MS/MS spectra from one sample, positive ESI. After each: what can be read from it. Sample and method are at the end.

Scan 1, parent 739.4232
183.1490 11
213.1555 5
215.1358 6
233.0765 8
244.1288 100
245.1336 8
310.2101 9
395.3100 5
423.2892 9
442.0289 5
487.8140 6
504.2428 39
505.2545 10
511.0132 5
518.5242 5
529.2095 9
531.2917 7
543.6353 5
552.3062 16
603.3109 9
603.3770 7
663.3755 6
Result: Precursor ion composition C42H53F2N8O2+; no structure assigned. RT 4.1 min.
Peaks:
- 183.1490 C10H19N2O+
- 244.1288 C11H14N7+
- 423.2892 C26H36FN4+
- 505.2545 C35H34FO2+
- 603.3109 C38H40FN4O2+ (C4H13FN4 lost)

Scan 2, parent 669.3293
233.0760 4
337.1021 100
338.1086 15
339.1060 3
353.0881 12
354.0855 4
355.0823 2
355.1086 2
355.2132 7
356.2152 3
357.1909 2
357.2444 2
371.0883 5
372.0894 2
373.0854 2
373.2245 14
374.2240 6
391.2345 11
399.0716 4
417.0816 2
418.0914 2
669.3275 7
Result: C36H42FN8O4+ fits the precursor and fragments; [M+H]+ of C36H41FN8O4. Structure not assigned. RT 6.5 min.
Peaks:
- 338.1086 C22H13FN3+
- 669.3275 precursor

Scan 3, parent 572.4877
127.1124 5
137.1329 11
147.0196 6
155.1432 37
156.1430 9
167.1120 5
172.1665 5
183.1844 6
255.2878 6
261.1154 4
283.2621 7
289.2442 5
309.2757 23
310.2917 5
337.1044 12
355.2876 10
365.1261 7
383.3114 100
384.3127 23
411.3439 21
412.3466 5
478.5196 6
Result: Lipid: TG 30:0 (C33H62O6, [M+NH4]+). Only the total of carbons and double bonds is known. RT 12.7 min.
Peaks:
- 137.1329 C10H17+
- 155.1432 C10H19O+
- 283.2621 C18H35O2+
- 411.3439 C25H47O4+ (C8H19NO2 lost)

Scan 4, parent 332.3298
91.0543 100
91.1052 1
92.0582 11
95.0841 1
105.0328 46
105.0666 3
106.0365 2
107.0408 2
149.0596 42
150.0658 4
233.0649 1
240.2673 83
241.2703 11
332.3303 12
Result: Composition C23H42N+; not identified further. Estimated probability 1.00. RT 7.4 min.
Peaks:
- 91.0543 C7H7+
- 240.2673 C16H34N+ (C7H8 lost)
- 332.3303 precursor

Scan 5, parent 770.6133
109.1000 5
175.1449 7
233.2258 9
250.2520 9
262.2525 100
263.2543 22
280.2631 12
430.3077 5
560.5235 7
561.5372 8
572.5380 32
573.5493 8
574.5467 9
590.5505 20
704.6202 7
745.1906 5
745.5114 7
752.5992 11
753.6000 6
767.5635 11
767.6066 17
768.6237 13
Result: [M+H]+ of HexCer 38:2;O3, C44H83NO9. Estimated probability 0.93. RT 11.9 min.
Peaks:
- 109.1000 C8H13+
- 233.2258 C17H29+
- 250.2520 C17H32N+
- 262.2525 C18H32N+
- 280.2631 C18H34NO+
- 560.5235 C33H70NO5+
- 561.5372 C41H69+
- 572.5380 C38H70NO2+ (C6H14O7 lost)
- 590.5505 C38H72NO3+ (C6H12O6 lost)
- 752.5992 C44H82NO8+ (H2O lost)

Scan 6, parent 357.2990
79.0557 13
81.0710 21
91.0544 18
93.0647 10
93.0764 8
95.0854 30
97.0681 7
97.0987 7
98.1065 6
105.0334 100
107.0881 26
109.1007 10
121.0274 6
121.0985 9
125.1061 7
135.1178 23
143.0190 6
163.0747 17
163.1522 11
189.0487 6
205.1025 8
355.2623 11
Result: Composition C21H41O4+; not identified further. Estimated probability 0.96. RT 8.4 min.
Peaks:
- 91.0544 C7H7+
- 95.0854 C7H11+
- 105.0334 C7H5O+
- 109.1007 C8H13+

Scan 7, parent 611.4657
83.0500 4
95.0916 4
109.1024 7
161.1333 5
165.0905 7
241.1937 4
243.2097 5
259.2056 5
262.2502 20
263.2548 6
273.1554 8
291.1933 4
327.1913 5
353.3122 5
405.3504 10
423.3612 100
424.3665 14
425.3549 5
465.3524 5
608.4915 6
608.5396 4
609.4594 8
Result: Composition C39H63O5+; not identified further. Estimated probability 0.95. RT 10.3 min.
Peaks:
- 165.0905 C10H13O2+
- 241.1937 C18H25+
- 243.2097 C18H27+
- 259.2056 C18H27O+
- 291.1933 C18H27O3+
- 405.3504 C30H45+
- 423.3612 C30H47O+ (C9H16O4 lost)

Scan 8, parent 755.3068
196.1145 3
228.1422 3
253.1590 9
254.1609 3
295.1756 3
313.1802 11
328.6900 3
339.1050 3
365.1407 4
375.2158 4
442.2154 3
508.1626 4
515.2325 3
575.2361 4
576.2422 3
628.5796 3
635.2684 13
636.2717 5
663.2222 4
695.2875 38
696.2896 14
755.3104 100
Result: Composition C34H52NaO17+; not identified further. Estimated probability 0.94. RT 5.8 min.
Peaks:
- 253.1590 C18H21O+
- 295.1756 C13H27O7+
- 313.1802 C20H25O3+
- 365.1407 C13H26NaO10+
- 375.2158 C22H31O5+
- 515.2325 C21H39O14+
- 695.2875 C32H48NaO15+ (C2H4O2 lost)
- 755.3104 precursor

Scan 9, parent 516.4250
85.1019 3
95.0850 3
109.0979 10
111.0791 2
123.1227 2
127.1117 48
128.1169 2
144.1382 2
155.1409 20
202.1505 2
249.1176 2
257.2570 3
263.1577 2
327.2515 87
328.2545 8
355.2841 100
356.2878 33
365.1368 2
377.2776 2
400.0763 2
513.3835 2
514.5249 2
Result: Likely formula C29H54O6 ([M+NH4]+, ion C29H58NO6+). Likely class: Glycerolipids. Estimated probability 0.95. RT 10.9 min.
Peaks:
- 127.1117 C8H15O+
- 327.2515 C19H35O4+ (C10H23NO2 lost)
- 355.2841 C21H39O4+ (C8H19NO2 lost)

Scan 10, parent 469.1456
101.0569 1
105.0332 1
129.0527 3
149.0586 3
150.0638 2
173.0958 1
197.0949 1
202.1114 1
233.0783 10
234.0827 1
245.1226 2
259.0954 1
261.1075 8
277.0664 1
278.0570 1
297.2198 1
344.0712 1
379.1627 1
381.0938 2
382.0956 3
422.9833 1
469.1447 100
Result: Likely formula C23H26O9 ([M+Na]+, ion C23H26NaO9+). Another ion of the same compound would help confirm this. Estimated probability 0.90. RT 5.4 min.
Peaks:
- 105.0332 C7H5O+
- 129.0527 C4H10NaO3+
- 149.0586 C9H9O2+
- 173.0958 C12H13O+
- 197.0949 C14H13O+
- 233.0783 C11H14NaO4+
- 259.0954 C15H15O4+
- 277.0664 C12H14NaO6+ (C11H12O3 lost)
- 469.1447 precursor

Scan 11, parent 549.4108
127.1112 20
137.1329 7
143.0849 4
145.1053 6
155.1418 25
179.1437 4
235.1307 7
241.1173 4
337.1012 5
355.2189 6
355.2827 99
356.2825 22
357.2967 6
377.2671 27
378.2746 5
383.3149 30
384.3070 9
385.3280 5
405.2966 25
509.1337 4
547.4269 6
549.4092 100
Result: Likely formula C31H58O6 ([M+Na]+, ion C31H58NaO6+). Likely class: Glycerolipids. Estimated probability 0.95. RT 11.6 min.
Peaks:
- 127.1112 C8H15O+
- 137.1329 C10H17+
- 143.0849 C11H11+
- 155.1418 C10H19O+
- 235.1307 C12H20NaO3+
- 377.2671 C21H38NaO4+ (C10H20O2 lost)
- 383.3149 C23H43O4+ (C8H15NaO2 lost)
- 405.2966 C23H42NaO4+ (C8H16O2 lost)
- 549.4092 precursor

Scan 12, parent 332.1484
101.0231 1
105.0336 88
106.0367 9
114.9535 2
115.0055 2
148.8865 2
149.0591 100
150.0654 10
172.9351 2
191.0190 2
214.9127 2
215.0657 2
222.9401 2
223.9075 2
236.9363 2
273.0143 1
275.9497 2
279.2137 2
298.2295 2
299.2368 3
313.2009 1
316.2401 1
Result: Composition C18H22NO5+; not identified further. Another ion of the same compound would help confirm this. Estimated probability 0.94. RT 1.2 min.
Peaks:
- 105.0336 C7H5O+
- 149.0591 C9H9O2+ (C9H13NO3 lost)

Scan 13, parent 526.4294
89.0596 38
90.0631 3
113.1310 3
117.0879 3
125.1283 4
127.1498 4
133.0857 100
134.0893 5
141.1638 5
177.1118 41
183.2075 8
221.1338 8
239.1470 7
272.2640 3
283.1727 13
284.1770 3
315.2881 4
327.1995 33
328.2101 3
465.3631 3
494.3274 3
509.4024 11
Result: Likely formula C27H56O8 ([M+NH4]+, ion C27H60NO8+). Estimated probability 0.94. RT 7.6 min.
Structure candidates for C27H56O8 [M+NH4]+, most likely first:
- CCCCCCCCCCCCCOCCOCCOCCOCCOCCOCCOCCO: 0.19
- CCCCCCCCCCCC(C)OCCOCCOCCOCCOCCOCCOCCO (in silico): 0.10
- something else: 0.71
Peaks:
- 141.1638 C10H21+
- 239.1470 C10H23O6+
- 327.1995 C14H31O8+ (C13H29N lost)
- 509.4024 C27H57O8+ (NH3 lost)

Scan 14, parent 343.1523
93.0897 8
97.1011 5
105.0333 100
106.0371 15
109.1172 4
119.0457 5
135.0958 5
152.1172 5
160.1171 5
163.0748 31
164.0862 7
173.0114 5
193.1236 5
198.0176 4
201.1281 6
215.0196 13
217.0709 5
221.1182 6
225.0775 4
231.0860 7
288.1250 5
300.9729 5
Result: Likely formula C20H22O5 ([M+H]+, ion C20H23O5+). Estimated probability 0.94. RT 5.3 min.
Structure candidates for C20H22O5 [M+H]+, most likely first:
- Di(propylene glycol) dibenzoate, CC(COCC(C)OC(=O)c1ccccc1)OC(=O)c1ccccc1: 0.21
- 2-(2-benzoyloxypropoxy)propyl benzoate, CC(COC(=O)c1ccccc1)OCC(C)OC(=O)c1ccccc1: 0.06
- something else: 0.73
Peaks:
- 97.1011 C7H13+
- 105.0333 C7H5O+
- 163.0748 C10H11O2+ (C10H12O3 lost)

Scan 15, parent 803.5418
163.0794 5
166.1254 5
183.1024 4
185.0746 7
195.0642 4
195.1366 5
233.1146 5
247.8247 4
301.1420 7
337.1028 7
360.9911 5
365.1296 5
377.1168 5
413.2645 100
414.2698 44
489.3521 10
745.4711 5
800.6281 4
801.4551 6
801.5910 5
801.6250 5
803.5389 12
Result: Composition C48H76NaO8+; not identified further. Estimated probability 0.99. RT 9.8 min.
Peaks:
- 195.0642 C10H11O4+
- 195.1366 C12H19O2+
- 233.1146 C12H18NaO3+
- 301.1420 C18H21O4+
- 337.1028 C18H18NaO5+
- 413.2645 C24H38NaO4+
- 489.3521 C28H50NaO5+
- 803.5389 precursor

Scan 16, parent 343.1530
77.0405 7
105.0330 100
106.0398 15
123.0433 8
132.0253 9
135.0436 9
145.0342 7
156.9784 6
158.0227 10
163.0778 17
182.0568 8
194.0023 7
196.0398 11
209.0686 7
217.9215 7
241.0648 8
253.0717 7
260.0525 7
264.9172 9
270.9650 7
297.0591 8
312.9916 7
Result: Likely formula C20H22O5 ([M+H]+, ion C20H23O5+). Estimated probability 0.97. RT 3.2 min.
Structure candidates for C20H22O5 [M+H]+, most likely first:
- 2-(2-benzoyloxypropoxy)propyl benzoate, CC(COC(=O)c1ccccc1)OCC(C)OC(=O)c1ccccc1: 0.20
- Di(propylene glycol) dibenzoate, CC(COCC(C)OC(=O)c1ccccc1)OC(=O)c1ccccc1: 0.17
- something else: 0.63
Peaks:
- 105.0330 C7H5O+
- 123.0433 C7H7O2+
- 135.0436 C8H7O2+

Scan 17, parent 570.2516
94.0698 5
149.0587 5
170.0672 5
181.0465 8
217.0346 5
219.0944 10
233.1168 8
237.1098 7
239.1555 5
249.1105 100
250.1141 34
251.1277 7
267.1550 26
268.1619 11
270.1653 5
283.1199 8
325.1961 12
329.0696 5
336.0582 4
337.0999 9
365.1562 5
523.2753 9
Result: Likely formula C27H36O12 ([M+NH4]+, ion C27H40NO12+). Estimated probability 0.95. RT 3.6 min.
Structure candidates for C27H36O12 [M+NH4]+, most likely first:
- Lyoniside, COc1cc(C2c3c(cc(OC)c(O)c3OC)CC(CO)C2COC2OCC(O)C(O)C2O)cc(OC)c1O: 0.30
- something else: 0.70
Peaks:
- 149.0587 C9H9O2+
- 217.0346 C8H9O7+
- 233.1168 C14H17O3+
- 249.1105 C14H17O4+
- 251.1277 C14H19O4+
- 329.0696 C10H17O12+

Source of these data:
Source: Homo sapiens
Mass spectrometer: maXis
Study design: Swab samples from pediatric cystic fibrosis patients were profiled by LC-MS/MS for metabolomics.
Clinical group: pediatric cystic fibrosis
Method: maXis LC-MS/MS
Dataset: Pediatric CF samples
Repository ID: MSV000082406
